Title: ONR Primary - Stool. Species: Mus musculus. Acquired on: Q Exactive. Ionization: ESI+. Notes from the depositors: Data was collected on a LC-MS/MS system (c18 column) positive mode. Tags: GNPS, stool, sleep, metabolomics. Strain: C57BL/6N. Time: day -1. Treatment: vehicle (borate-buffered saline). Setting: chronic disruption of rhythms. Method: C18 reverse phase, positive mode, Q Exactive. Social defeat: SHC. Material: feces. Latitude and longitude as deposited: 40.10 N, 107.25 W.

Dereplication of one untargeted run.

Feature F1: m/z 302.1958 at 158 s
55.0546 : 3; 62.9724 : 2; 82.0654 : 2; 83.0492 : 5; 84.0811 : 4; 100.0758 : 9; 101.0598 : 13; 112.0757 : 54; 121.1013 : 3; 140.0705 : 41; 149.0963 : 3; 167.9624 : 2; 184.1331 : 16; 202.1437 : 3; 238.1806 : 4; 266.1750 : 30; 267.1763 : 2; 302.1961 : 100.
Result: Ion C15H28NO5+, likely [M+H]+ of C15H27NO5; structure open. Likely class: Fatty Acyls. (p = 0.93).
Assigned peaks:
- m/z 302.1961 precursor
- m/z 266.1750 C15H24NO3+
- m/z 238.1806 C14H24NO2+
- m/z 202.1437 C10H20NO3+
- m/z 184.1331 C10H18NO2+
- m/z 149.0963 C10H13O+
- m/z 140.0705 C7H10NO2+
- m/z 121.1013 C9H13+
- m/z 112.0757 C6H10NO+
- m/z 101.0598 C5H9O2+
- m/z 100.0758 C5H10NO+
- m/z 84.0811 C5H10N+
- m/z 83.0492 C5H7O+
- m/z 55.0546 C4H7+

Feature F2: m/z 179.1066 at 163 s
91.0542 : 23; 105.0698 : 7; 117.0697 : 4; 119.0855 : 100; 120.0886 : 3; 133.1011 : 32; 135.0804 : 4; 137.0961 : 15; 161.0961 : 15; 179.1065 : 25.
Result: Ion formula C11H15O2+; adduct and structure open. (p = 1.00).
Assigned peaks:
- m/z 179.1065 precursor
- m/z 161.0961 C11H13O+
- m/z 137.0961 C9H13O+
- m/z 133.1011 C10H13+
- m/z 119.0855 C9H11+
- m/z 117.0697 C9H9+
- m/z 105.0698 C8H9+
- m/z 91.0542 C7H7+

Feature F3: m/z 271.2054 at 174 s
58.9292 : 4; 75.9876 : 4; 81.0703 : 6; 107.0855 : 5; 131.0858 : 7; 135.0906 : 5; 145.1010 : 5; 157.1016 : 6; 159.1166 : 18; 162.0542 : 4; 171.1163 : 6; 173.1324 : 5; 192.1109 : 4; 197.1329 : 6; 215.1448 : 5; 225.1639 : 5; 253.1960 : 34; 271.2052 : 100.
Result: Ion formula C19H27O+; adduct and structure open. (p = 1.00).
Assigned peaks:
- m/z 271.2052 precursor
- m/z 253.1960 C19H25+
- m/z 225.1639 C17H21+
- m/z 197.1329 C15H17+
- m/z 173.1324 C13H17+
- m/z 171.1163 C13H15+
- m/z 159.1166 C12H15+
- m/z 157.1016 C12H13+
- m/z 145.1010 C11H13+
- m/z 131.0858 C10H11+
- m/z 107.0855 C8H11+
- m/z 81.0703 C6H9+

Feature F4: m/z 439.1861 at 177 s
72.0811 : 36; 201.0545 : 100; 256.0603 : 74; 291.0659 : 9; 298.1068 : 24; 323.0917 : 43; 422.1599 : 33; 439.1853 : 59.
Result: Best ion formula, uncertain: C24H27N2O6+. (p = 0.88).
Assigned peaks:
- m/z 439.1853 precursor
- m/z 422.1599 C24H24NO6+
- m/z 323.0917 C19H15O5+
- m/z 298.1068 C17H16NO4+
- m/z 291.0659 C18H11O4+
- m/z 256.0603 C14H10NO4+
- m/z 201.0545 C12H9O3+
- m/z 72.0811 C4H10N+

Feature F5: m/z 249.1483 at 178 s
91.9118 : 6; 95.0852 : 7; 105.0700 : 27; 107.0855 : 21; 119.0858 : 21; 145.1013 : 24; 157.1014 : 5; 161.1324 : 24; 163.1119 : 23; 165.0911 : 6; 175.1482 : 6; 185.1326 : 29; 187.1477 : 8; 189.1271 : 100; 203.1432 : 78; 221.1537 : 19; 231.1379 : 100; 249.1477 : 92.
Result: Ion formula C15H21O3+; adduct and structure open. Likely class: Prenol lipids. (p = 1.00).
Assigned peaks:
- m/z 249.1477 precursor
- m/z 231.1379 C15H19O2+
- m/z 221.1537 C14H21O2+
- m/z 203.1432 C14H19O+
- m/z 189.1271 C13H17O+
- m/z 187.1477 C14H19+
- m/z 185.1326 C14H17+
- m/z 175.1482 C13H19+
- m/z 165.0911 C10H13O2+
- m/z 163.1119 C11H15O+
- m/z 161.1324 C12H17+
- m/z 157.1014 C12H13+
- m/z 145.1013 C11H13+
- m/z 119.0858 C9H11+
- m/z 107.0855 C8H11+
- m/z 105.0700 C8H9+
- m/z 95.0852 C7H11+

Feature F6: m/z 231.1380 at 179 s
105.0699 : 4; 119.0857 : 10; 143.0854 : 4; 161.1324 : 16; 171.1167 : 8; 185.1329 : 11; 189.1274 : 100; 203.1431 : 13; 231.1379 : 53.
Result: Ion formula C15H19O2+; adduct and structure open. (p = 1.00).
Assigned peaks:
- m/z 231.1379 precursor
- m/z 203.1431 C14H19O+
- m/z 189.1274 C13H17O+
- m/z 185.1329 C14H17+
- m/z 171.1167 C13H15+
- m/z 161.1324 C12H17+
- m/z 143.0854 C11H11+
- m/z 119.0857 C9H11+
- m/z 105.0699 C8H9+

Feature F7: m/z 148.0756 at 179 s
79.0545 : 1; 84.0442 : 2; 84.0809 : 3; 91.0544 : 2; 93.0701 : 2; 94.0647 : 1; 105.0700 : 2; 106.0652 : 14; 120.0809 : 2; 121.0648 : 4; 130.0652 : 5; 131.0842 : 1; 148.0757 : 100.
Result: Ion C9H10NO+, likely [M+H]+ of C9H9NO; structure open. (p = 0.94).
Candidates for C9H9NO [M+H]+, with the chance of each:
- O=C1CCc2ccccc2N1 (0.35)
- 5-amino-2,3-dihydroinden-1-one, Nc1ccc2c(c1)CCC2=O (0.05)
- 3-acetylcyclohexa-1,3-diene-1-carbonitrile, CC(=O)C1=CCCC(C#N)=C1 (0.03)
- other (0.57)
Assigned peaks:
- m/z 148.0757 precursor
- m/z 130.0652 C9H8N+
- m/z 121.0648 C8H9O+
- m/z 120.0809 C8H10N+
- m/z 106.0652 C7H8N+
- m/z 105.0700 C8H9+
- m/z 94.0647 C6H8N+
- m/z 93.0701 C7H9+
- m/z 91.0544 C7H7+
- m/z 84.0442 C4H6NO+
- m/z 79.0545 C6H7+

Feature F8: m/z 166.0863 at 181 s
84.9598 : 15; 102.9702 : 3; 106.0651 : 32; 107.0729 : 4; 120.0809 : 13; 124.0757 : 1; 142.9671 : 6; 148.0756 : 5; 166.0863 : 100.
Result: Ion C9H12NO2+, likely [M+H]+ of C9H11NO2; structure open. (p = 0.92).
Candidates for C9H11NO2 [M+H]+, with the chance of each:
- 3-(4-Aminophenyl)propionic acid, Nc1ccc(CCC(=O)O)cc1 (0.42)
- 3-(3-aminophenyl)propanoic acid, Nc1cccc(CCC(=O)O)c1 (0.03)
- other (0.55)
Assigned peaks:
- m/z 166.0863 precursor
- m/z 148.0756 C9H10NO+
- m/z 124.0757 C7H10NO+
- m/z 120.0809 C8H10N+
- m/z 107.0729 C7H9N+•
- m/z 106.0651 C7H8N+

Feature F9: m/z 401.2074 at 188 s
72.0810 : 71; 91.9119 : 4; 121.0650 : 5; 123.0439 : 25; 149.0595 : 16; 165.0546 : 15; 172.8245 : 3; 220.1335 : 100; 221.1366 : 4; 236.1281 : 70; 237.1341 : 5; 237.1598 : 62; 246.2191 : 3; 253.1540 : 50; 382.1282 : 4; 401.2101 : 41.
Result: Ion C22H29N2O5+, likely [M+H]+ of C22H28N2O5; structure open. (p = 0.96).
Candidates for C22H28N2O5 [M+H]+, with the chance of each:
- O=C(CCc1ccc(O)cc1)NCCCCNC(=O)CCc1ccc(O)c(O)c1 (in silico) (0.21)
- other (0.79)
Assigned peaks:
- m/z 401.2101 precursor
- m/z 253.1540 C13H21N2O3+
- m/z 237.1598 C13H21N2O2+
- m/z 236.1281 C13H18NO3+
- m/z 220.1335 C13H18NO2+
- m/z 165.0546 C9H9O3+
- m/z 149.0595 C9H9O2+
- m/z 123.0439 C7H7O2+
- m/z 121.0650 C8H9O+
- m/z 72.0810 C4H10N+

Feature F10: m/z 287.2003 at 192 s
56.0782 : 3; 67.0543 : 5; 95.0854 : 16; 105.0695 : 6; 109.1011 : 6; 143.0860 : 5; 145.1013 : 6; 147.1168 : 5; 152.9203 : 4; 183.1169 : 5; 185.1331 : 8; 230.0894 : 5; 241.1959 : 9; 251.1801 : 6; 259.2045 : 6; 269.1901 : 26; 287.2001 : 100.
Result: Ion formula C19H27O2+; adduct and structure open. (p = 0.99).
Assigned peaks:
- m/z 287.2001 precursor
- m/z 269.1901 C19H25O+
- m/z 251.1801 C19H23+
- m/z 241.1959 C18H25+
- m/z 185.1331 C14H17+
- m/z 183.1169 C14H15+
- m/z 147.1168 C11H15+
- m/z 145.1013 C11H13+
- m/z 143.0860 C11H11+
- m/z 109.1011 C8H13+
- m/z 105.0695 C8H9+
- m/z 95.0854 C7H11+
- m/z 67.0543 C5H7+

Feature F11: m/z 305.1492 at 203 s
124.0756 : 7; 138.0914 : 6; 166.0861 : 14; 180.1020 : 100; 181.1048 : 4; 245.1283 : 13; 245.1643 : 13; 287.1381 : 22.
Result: Ion C16H21N2O4+, likely [M+H]+ of C16H20N2O4; structure open. (p = 0.93).
Assigned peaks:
- m/z 287.1381 C16H19N2O3+
- m/z 245.1283 C14H17N2O2+
- m/z 180.1020 C10H14NO2+
- m/z 166.0861 C9H12NO2+
- m/z 138.0914 C8H12NO+
- m/z 124.0756 C7H10NO+

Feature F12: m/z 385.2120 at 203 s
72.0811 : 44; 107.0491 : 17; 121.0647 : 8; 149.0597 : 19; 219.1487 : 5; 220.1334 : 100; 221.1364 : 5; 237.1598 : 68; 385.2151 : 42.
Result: Ion formula C22H29N2O4+; adduct and structure open. (p = 0.98).
Assigned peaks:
- m/z 385.2151 precursor
- m/z 237.1598 C13H21N2O2+
- m/z 220.1334 C13H18NO2+
- m/z 219.1487 C13H19N2O+
- m/z 149.0597 C9H9O2+
- m/z 121.0647 C8H9O+
- m/z 107.0491 C7H7O+
- m/z 72.0811 C4H10N+

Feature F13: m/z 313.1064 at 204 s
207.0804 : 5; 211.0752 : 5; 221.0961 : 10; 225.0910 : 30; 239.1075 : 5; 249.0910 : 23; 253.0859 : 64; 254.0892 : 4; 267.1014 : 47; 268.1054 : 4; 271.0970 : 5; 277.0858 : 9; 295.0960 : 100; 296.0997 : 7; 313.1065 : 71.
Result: Ion C18H17O5+, likely [M+H]+ of C18H16O5; structure open. (p = 0.90).
Assigned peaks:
- m/z 313.1065 precursor
- m/z 295.0960 C18H15O4+
- m/z 277.0858 C18H13O3+
- m/z 271.0970 C16H15O4+
- m/z 267.1014 C17H15O3+
- m/z 253.0859 C16H13O3+
- m/z 249.0910 C17H13O2+
- m/z 239.1075 C16H15O2+
- m/z 225.0910 C15H13O2+
- m/z 221.0961 C16H13O+
- m/z 211.0752 C14H11O2+
- m/z 207.0804 C15H11O+

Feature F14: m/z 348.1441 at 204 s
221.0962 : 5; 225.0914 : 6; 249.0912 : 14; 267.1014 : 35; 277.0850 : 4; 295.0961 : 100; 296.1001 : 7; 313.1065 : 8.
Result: Ion formula C18H22NO6+; adduct and structure open. (p = 0.99).
Assigned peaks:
- m/z 313.1065 C18H17O5+
- m/z 295.0961 C18H15O4+
- m/z 267.1014 C17H15O3+
- m/z 249.0912 C17H13O2+
- m/z 225.0914 C15H13O2+
- m/z 221.0962 C16H13O+

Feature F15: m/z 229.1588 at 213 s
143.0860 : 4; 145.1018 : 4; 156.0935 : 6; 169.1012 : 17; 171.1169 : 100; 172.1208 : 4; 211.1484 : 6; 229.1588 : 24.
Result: Ion formula C16H21O+; adduct and structure open. (p = 1.00).
Assigned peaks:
- m/z 229.1588 precursor
- m/z 211.1484 C16H19+
- m/z 171.1169 C13H15+
- m/z 169.1012 C13H13+
- m/z 143.0860 C11H11+

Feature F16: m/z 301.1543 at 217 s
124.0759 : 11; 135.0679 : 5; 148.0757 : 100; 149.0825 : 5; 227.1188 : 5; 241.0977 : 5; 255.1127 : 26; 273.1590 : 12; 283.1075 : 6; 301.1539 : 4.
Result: Ion formula C17H21N2O3+; adduct and structure open. (p = 1.00).
Assigned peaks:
- m/z 301.1539 precursor
- m/z 273.1590 C16H21N2O2+
- m/z 255.1127 C15H15N2O2+
- m/z 241.0977 C14H13N2O2+
- m/z 227.1188 C14H15N2O+
- m/z 148.0757 C9H10NO+
- m/z 124.0759 C7H10NO+

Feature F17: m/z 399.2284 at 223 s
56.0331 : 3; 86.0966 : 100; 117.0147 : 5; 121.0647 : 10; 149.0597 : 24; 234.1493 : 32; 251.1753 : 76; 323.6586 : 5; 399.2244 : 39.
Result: Ion C23H31N2O4+, likely [M+H]+ of C23H30N2O4; structure open. Likely class: Phenols. (p = 0.98).
Assigned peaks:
- m/z 399.2244 precursor
- m/z 251.1753 C14H23N2O2+
- m/z 234.1493 C14H20NO2+
- m/z 149.0597 C9H9O2+
- m/z 121.0647 C8H9O+
- m/z 86.0966 C5H12N+

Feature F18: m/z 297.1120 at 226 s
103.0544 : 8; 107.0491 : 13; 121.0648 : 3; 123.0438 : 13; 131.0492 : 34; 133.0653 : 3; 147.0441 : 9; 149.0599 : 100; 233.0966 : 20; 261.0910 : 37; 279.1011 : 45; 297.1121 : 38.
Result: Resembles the [M+H-H2O]+ spectrum of Enterolactone (O=C1OCC(Cc2cccc(O)c2)C1Cc1cccc(O)c1, m/z 281.1172); the precursor differs by +O. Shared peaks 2, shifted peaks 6. That gives C18H17O4+. The formula is firmer than the structure.
Assigned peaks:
- m/z 297.1121 precursor
- m/z 279.1011 C18H15O3+
- m/z 261.0910 C18H13O2+
- m/z 233.0966 C17H13O+
- m/z 149.0599 C9H9O2+
- m/z 147.0441 C9H7O2+
- m/z 133.0653 C9H9O+
- m/z 131.0492 C9H7O+
- m/z 123.0438 C7H7O2+
- m/z 121.0648 C8H9O+
- m/z 107.0491 C7H7O+

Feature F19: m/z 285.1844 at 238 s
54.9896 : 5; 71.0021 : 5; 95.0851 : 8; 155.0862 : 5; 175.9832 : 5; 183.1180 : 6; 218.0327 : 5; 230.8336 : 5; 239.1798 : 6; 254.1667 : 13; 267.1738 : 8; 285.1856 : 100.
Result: Ion formula C19H25O2+; adduct and structure open. (p = 0.99).
Candidates, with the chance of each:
- C=C1CC2(C)C(=O)CCC2C2CC=C3CC(=O)CCC3C12 as [M+H]+ (0.09)
- formestane, CC12CCC3C(CCC4=C(O)C(=O)CCC43C)C1CCC2=O as [M+H-H2O]+ (0.04)
- other (0.87)
Assigned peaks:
- m/z 285.1856 precursor
- m/z 267.1738 C19H23O+
- m/z 254.1667 C18H22O+•
- m/z 239.1798 C18H23+
- m/z 155.0862 C12H11+
- m/z 95.0851 C7H11+

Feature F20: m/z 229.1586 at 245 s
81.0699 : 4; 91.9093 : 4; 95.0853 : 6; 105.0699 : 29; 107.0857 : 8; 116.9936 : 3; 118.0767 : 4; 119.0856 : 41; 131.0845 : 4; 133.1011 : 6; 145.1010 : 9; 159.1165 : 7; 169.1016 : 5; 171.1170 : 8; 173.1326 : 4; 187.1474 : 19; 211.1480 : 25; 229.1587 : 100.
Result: Ion formula C16H21O+; adduct and structure open. (p = 1.00).
Assigned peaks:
- m/z 229.1587 precursor
- m/z 211.1480 C16H19+
- m/z 187.1474 C14H19+
- m/z 173.1326 C13H17+
- m/z 171.1170 C13H15+
- m/z 169.1016 C13H13+
- m/z 159.1165 C12H15+
- m/z 145.1010 C11H13+
- m/z 133.1011 C10H13+
- m/z 119.0856 C9H11+
- m/z 107.0857 C8H11+
- m/z 105.0699 C8H9+
- m/z 95.0853 C7H11+
- m/z 81.0699 C6H9+
